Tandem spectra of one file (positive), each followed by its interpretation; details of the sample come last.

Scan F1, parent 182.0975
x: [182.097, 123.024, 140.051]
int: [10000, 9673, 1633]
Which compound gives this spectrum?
C10H13FNO+; most likely C10H12FNO as [M+H]+. No structure assigned. Class: Benzene and substituted derivatives. Confidence 0.97. Eluted at 379 s.
Ranked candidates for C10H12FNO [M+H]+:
- 2-fluoro-N-propylbenzamide, CCCNC(=O)c1ccccc1F, p=0.30
- 4-fluoro-N-propylbenzamide, CCCNC(=O)c1ccc(F)cc1, p=0.10
- none of these, p=0.60
Fragment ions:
- 182.097 = C10H13FNO+ precursor
- 140.051 = C7H7FNO+ loss of C3H6
- 123.024 = C7H4FO+ loss of C3H9N

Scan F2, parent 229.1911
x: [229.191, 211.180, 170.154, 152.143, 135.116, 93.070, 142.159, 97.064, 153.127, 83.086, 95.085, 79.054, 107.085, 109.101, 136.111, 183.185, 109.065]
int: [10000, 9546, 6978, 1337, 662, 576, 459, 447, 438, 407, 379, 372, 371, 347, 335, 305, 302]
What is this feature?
C12H25N2O2+; most likely C12H24N2O2 as [M+H]+. No structure assigned. Confidence 0.74. Eluted at 381 s.
Fragment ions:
- 229.191 = C12H25N2O2+ precursor
- 211.180 = C12H23N2O+ loss of H2O
- 170.154 = C10H20NO+ loss of C2H5NO
- 153.127 = C10H17O+ loss of C2H8N2O
- 152.143 = C10H18N+ loss of C2H7NO2
- 142.159 = C9H20N+ loss of C3H5NO2
- 135.116 = C10H15+ loss of C2H10N2O2
- 97.064 = C6H9O+
- 93.070 = C7H9+
- 83.086 = C6H11+

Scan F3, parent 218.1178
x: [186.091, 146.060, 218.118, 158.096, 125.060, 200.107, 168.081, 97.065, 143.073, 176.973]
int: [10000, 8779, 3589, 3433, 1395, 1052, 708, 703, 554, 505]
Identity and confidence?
C13H16NO2+; most likely C13H15NO2 as [M+H]+. No structure assigned. Confidence 0.77. Eluted at 462 s.
Fragment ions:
- 218.118 = C13H16NO2+ precursor
- 200.107 = C13H14NO+ loss of H2O
- 186.091 = C12H12NO+ loss of CH4O
- 168.081 = C12H10N+ loss of CH6O2
- 158.096 = C11H12N+ loss of C2H4O2
- 146.060 = C9H8NO+ loss of C4H8O
- 125.060 = C7H9O2+ loss of C6H7N
- 97.065 = C6H9O+

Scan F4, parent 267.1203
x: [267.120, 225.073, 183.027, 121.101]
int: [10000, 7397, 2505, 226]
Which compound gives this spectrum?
C12H20NaO5+; most likely C12H20O5 as [M+Na]+. No structure assigned. Confidence 0.95. Eluted at 495 s.
Fragment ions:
- 267.120 = C12H20NaO5+ precursor
- 225.073 = C9H14NaO5+ loss of C3H6
- 183.027 = C6H8NaO5+ loss of C6H12

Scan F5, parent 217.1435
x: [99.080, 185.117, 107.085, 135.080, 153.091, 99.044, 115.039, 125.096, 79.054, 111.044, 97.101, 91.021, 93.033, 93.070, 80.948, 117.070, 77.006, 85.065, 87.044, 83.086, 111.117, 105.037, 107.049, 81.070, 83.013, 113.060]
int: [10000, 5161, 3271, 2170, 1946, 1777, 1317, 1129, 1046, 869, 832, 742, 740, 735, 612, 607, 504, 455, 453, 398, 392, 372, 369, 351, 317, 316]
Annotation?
C11H21O4+; most likely C11H20O4 as [M+H]+. No structure assigned. Confidence 0.98. Eluted at 520 s.
Fragment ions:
- 185.117 = C10H17O3+ loss of CH4O
- 153.091 = C9H13O2+ loss of C2H8O2
- 135.080 = C9H11O+ loss of C2H10O3
- 125.096 = C8H13O+ loss of C3H8O3
- 117.070 = C9H9+
- 115.039 = C5H7O3+
- 111.044 = C6H7O2+
- 107.085 = C8H11+
- 99.080 = C6H11O+
- 99.044 = C5H7O2+
- 97.101 = C7H13+
- 93.070 = C7H9+
- 93.033 = C6H5O+
- 87.044 = C4H7O2+
- 85.065 = C5H9O+
- 79.054 = C6H7+

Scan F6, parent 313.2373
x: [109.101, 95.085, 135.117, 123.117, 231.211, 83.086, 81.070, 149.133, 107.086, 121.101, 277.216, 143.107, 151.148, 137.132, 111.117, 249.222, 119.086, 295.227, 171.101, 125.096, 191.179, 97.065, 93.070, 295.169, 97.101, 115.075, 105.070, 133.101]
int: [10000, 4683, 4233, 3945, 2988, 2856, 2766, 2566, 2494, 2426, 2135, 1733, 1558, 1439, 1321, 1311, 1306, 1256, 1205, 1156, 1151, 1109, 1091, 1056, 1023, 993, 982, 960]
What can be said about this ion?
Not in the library, but it fragments like Nephrosteranic acid (CCCCCCCCCCCC1OC(=O)C(C)C1C(=O)O) offset by +14.0157 = +CH2. Ion C18H33O4+, neutral C18H32O4. Treat the relationship as a lead only. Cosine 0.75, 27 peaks. Eluted at 579 s.
Fragment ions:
- 295.227 = C18H31O3+ loss of H2O
- 277.216 = C18H29O2+ loss of 2 H2O
- 249.222 = C17H29O+ loss of CH2O2 + H2O
- 231.211 = C17H27+ loss of CH6O4
- 191.179 = C14H23+
- 151.148 = C11H19+
- 149.133 = C11H17+
- 137.132 = C10H17+
- 135.117 = C10H15+
- 133.101 = C10H13+
- 125.096 = C8H13O+
- 123.117 = C9H15+
- 121.101 = C9H13+
- 119.086 = C9H11+
- 111.117 = C8H15+
- 109.101 = C8H13+
- 107.086 = C8H11+
- 105.070 = C8H9+
- 97.101 = C7H13+
- 97.065 = C6H9O+
- 95.085 = C7H11+
- 93.070 = C7H9+
- 83.086 = C6H11+
- 81.070 = C6H9+

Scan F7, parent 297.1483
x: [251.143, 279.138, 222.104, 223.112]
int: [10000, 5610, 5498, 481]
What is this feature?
The ion is C19H21O3+. Confidence 1.00. Eluted at 604 s.
Fragment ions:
- 279.138 = C19H19O2+ loss of H2O
- 251.143 = C18H19O+ loss of CH2O2
- 223.112 = C16H15O+ loss of C3H6O2
- 222.104 = C16H14O+•

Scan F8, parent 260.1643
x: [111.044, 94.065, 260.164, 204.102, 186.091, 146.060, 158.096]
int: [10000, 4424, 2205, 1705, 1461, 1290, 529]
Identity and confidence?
The ion is C16H22NO2+. Class: Benzene and substituted derivatives. Confidence 0.99. Eluted at 608 s.
Fragment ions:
- 260.164 = C16H22NO2+ precursor
- 204.102 = C12H14NO2+ loss of C4H8
- 186.091 = C12H12NO+ loss of C4H10O
- 158.096 = C11H12N+
- 146.060 = C9H8NO+
- 111.044 = C6H7O2+
- 94.065 = C6H8N+

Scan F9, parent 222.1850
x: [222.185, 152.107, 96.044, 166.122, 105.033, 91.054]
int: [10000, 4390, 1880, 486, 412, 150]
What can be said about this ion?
C14H24NO+; most likely C14H23NO as [M+H]+. No structure assigned. Confidence 0.88. Eluted at 618 s.
Fragment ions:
- 222.185 = C14H24NO+ precursor
- 166.122 = C10H16NO+ loss of C4H8
- 152.107 = C9H14NO+ loss of C5H10
- 105.033 = C7H5O+
- 96.044 = C5H6NO+

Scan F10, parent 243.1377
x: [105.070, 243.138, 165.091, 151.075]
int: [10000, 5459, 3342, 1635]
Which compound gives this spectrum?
The ion is C16H19O2+. Class: Stilbenes. Confidence 1.00. Eluted at 626 s.
Fragment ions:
- 243.138 = C16H19O2+ precursor
- 165.091 = C10H13O2+ loss of C6H6
- 151.075 = C9H11O2+ loss of C7H8
- 105.070 = C8H9+

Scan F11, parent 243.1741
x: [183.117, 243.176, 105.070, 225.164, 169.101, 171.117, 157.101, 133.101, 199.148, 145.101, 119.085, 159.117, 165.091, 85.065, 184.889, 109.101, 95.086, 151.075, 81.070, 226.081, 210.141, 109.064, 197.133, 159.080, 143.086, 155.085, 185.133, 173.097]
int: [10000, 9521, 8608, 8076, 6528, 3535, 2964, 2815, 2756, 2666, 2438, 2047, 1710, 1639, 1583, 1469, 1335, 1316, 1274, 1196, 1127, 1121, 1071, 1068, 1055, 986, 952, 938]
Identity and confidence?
The ion is C17H23O+. Confidence 1.00. Eluted at 629 s.
Ranked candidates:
- falcarindiol, C=CC(O)C#CC#CC(O)C=CCCCCCCC as [M+H-H2O]+, p=0.10
- 1,1,4a,6-tetramethyl-2,3,4,9a-tetrahydrofluoren-9-one, Cc1ccc2c(c1)C1(C)CCCC(C)(C)C1C2=O as [M+H]+, p=0.05
- none of these, p=0.85
Fragment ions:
- 243.176 = C17H23O+ precursor
- 225.164 = C17H21+ loss of H2O
- 210.141 = C16H18+•
- 199.148 = C15H19+ loss of C2H4O
- 197.133 = C15H17+ loss of C2H6O
- 185.133 = C14H17+ loss of C3H6O
- 183.117 = C14H15+ loss of C3H8O
- 171.117 = C13H15+ loss of C4H8O
- 169.101 = C13H13+ loss of C4H10O
- 159.117 = C12H15+ loss of C5H8O
- 159.080 = C11H11O+ loss of C6H12
- 157.101 = C12H13+ loss of C5H10O
- 155.085 = C12H11+ loss of C5H12O
- 145.101 = C11H13+ loss of C6H10O
- 143.086 = C11H11+
- 133.101 = C10H13+
- 119.085 = C9H11+
- 109.101 = C8H13+
- 109.064 = C7H9O+
- 105.070 = C8H9+
- 95.086 = C7H11+
- 85.065 = C5H9O+
- 81.070 = C6H9+

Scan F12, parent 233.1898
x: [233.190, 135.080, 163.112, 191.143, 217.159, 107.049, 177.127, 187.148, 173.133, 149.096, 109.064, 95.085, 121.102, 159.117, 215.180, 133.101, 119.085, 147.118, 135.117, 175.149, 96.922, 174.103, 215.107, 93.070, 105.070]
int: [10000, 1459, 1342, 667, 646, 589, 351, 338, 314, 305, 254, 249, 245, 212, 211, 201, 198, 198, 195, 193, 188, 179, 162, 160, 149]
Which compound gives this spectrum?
The ion is C16H25O+. Another ion of the same compound would help confirm this. Confidence 0.98. Eluted at 630 s.
Fragment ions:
- 233.190 = C16H25O+ precursor
- 217.159 = C15H21O+ loss of CH4
- 215.180 = C16H23+ loss of H2O
- 191.143 = C13H19O+ loss of C3H6
- 187.148 = C14H19+ loss of C2H6O
- 177.127 = C12H17O+ loss of C4H8
- 175.149 = C13H19+ loss of C3H6O
- 173.133 = C13H17+ loss of C3H8O
- 163.112 = C11H15O+ loss of C5H10
- 159.117 = C12H15+ loss of C4H10O
- 149.096 = C10H13O+ loss of C6H12
- 147.118 = C11H15+ loss of C5H10O
- 135.117 = C10H15+ loss of C6H10O
- 135.080 = C9H11O+ loss of C7H14
- 133.101 = C10H13+
- 121.102 = C9H13+
- 119.085 = C9H11+
- 109.064 = C7H9O+
- 107.049 = C7H7O+
- 105.070 = C8H9+
- 95.085 = C7H11+
- 93.070 = C7H9+

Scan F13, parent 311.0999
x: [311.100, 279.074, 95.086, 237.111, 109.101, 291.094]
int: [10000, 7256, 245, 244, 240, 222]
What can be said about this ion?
C15H14F3N2O2+; most likely C15H13F3N2O2 as [M+H]+. No structure assigned. Confidence 0.95. Eluted at 638 s.
Ranked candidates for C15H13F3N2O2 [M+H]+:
- COC(=O)c1cccnc1Nc1cccc(C(F)(F)F)c1C, p=0.34
- none of these, p=0.66
Fragment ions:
- 311.100 = C15H14F3N2O2+ precursor
- 279.074 = C14H10F3N2O+ loss of CH4O

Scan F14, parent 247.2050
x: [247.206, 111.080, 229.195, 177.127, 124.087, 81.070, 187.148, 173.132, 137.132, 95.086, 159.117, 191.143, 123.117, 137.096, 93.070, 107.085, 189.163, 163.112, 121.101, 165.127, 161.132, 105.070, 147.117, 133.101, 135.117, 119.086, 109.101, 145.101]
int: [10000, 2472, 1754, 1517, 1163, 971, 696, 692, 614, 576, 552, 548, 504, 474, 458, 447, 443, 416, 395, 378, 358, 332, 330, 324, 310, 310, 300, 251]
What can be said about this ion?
C17H27O+; most likely C17H26O as [M+H]+. No structure assigned. Class: Prenol lipids. Confidence 0.93. Eluted at 654 s.
Fragment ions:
- 247.206 = C17H27O+ precursor
- 229.195 = C17H25+ loss of H2O
- 191.143 = C13H19O+ loss of C4H8
- 189.163 = C14H21+ loss of C3H6O
- 187.148 = C14H19+ loss of C3H8O
- 177.127 = C12H17O+ loss of C5H10
- 173.132 = C13H17+ loss of C4H10O
- 165.127 = C11H17O+ loss of C6H10
- 163.112 = C11H15O+ loss of C6H12
- 161.132 = C12H17+ loss of C5H10O
- 159.117 = C12H15+ loss of C5H12O
- 147.117 = C11H15+
- 145.101 = C11H13+
- 137.132 = C10H17+
- 137.096 = C9H13O+
- 135.117 = C10H15+
- 133.101 = C10H13+
- 123.117 = C9H15+
- 121.101 = C9H13+
- 119.086 = C9H11+
- 111.080 = C7H11O+
- 109.101 = C8H13+
- 107.085 = C8H11+
- 105.070 = C8H9+
- 95.086 = C7H11+
- 93.070 = C7H9+
- 81.070 = C6H9+

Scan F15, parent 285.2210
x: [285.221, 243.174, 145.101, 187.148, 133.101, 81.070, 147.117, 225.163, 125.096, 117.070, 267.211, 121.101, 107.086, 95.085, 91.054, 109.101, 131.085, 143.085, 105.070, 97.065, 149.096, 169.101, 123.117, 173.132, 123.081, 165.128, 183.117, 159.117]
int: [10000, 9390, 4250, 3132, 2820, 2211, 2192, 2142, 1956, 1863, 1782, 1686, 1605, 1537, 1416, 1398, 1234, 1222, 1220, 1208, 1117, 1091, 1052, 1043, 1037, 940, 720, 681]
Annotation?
The ion is C20H29O+. Class: Prenol lipids. Confidence 0.99. Eluted at 662 s.
Fragment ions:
- 285.221 = C20H29O+ precursor
- 267.211 = C20H27+ loss of H2O
- 243.174 = C17H23O+ loss of C3H6
- 225.163 = C17H21+ loss of C3H8O
- 187.148 = C14H19+ loss of C6H10O
- 183.117 = C14H15+
- 173.132 = C13H17+
- 169.101 = C13H13+
- 165.128 = C11H17O+
- 159.117 = C12H15+
- 149.096 = C10H13O+
- 147.117 = C11H15+
- 145.101 = C11H13+
- 143.085 = C11H11+
- 133.101 = C10H13+
- 131.085 = C10H11+
- 125.096 = C8H13O+
- 123.117 = C9H15+
- 123.081 = C8H11O+
- 121.101 = C9H13+
- 117.070 = C9H9+
- 109.101 = C8H13+
- 107.086 = C8H11+
- 105.070 = C8H9+
- 97.065 = C6H9O+
- 95.085 = C7H11+
- 91.054 = C7H7+
- 81.070 = C6H9+

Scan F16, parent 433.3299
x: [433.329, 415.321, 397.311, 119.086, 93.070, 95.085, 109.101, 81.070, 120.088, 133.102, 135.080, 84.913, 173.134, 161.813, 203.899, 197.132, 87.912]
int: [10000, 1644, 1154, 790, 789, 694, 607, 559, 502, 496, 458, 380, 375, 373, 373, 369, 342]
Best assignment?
The ion is C27H45O4+. Confidence 0.90. Eluted at 665 s.
Fragment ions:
- 433.329 = C27H45O4+ precursor
- 415.321 = C27H43O3+ loss of H2O
- 397.311 = C27H41O2+ loss of 2 H2O
- 197.132 = C15H17+
- 135.080 = C9H11O+
- 133.102 = C10H13+
- 119.086 = C9H11+
- 109.101 = C8H13+
- 95.085 = C7H11+
- 93.070 = C7H9+
- 81.070 = C6H9+

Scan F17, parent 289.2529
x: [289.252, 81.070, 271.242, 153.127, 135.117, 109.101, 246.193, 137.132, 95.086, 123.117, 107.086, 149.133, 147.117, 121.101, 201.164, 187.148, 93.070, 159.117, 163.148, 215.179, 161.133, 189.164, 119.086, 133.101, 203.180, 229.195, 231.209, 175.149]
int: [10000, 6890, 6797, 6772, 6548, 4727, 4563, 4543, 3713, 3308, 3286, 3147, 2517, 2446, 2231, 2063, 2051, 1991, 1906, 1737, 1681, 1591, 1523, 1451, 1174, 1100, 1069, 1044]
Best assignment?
The ion is C20H33O+. Confidence 1.00. Eluted at 772 s.
Fragment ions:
- 289.252 = C20H33O+ precursor
- 271.242 = C20H31+ loss of H2O
- 229.195 = C17H25+ loss of C3H8O
- 215.179 = C16H23+ loss of C4H10O
- 203.180 = C15H23+ loss of C5H10O
- 201.164 = C15H21+ loss of C5H12O
- 189.164 = C14H21+
- 187.148 = C14H19+
- 175.149 = C13H19+
- 163.148 = C12H19+
- 161.133 = C12H17+
- 159.117 = C12H15+
- 153.127 = C10H17O+
- 149.133 = C11H17+
- 147.117 = C11H15+
- 137.132 = C10H17+
- 135.117 = C10H15+
- 133.101 = C10H13+
- 123.117 = C9H15+
- 121.101 = C9H13+
- 119.086 = C9H11+
- 109.101 = C8H13+
- 107.086 = C8H11+
- 95.086 = C7H11+
- 93.070 = C7H9+
- 81.070 = C6H9+

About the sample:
Source given for the study: environmental samples
MS platform: Q Exactive
Method: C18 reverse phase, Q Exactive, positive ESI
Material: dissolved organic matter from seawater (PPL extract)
Extract: solid phase extraction (PPL), methanol
Data set: Lab ETNP 2017 and 2018
MassIVE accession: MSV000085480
